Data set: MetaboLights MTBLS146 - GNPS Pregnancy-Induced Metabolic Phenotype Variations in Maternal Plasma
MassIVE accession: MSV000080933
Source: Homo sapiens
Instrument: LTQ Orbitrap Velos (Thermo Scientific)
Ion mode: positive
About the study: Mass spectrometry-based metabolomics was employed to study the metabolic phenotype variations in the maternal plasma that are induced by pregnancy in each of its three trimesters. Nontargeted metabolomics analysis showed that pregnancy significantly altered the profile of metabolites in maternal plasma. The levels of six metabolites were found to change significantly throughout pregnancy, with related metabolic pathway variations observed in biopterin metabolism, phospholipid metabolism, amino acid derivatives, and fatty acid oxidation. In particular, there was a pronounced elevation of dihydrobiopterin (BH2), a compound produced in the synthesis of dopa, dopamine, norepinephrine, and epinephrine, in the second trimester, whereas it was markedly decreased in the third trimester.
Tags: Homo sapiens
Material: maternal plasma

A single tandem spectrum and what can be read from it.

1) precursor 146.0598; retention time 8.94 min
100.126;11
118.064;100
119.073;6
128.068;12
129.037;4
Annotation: The ion is C9H8NO+.
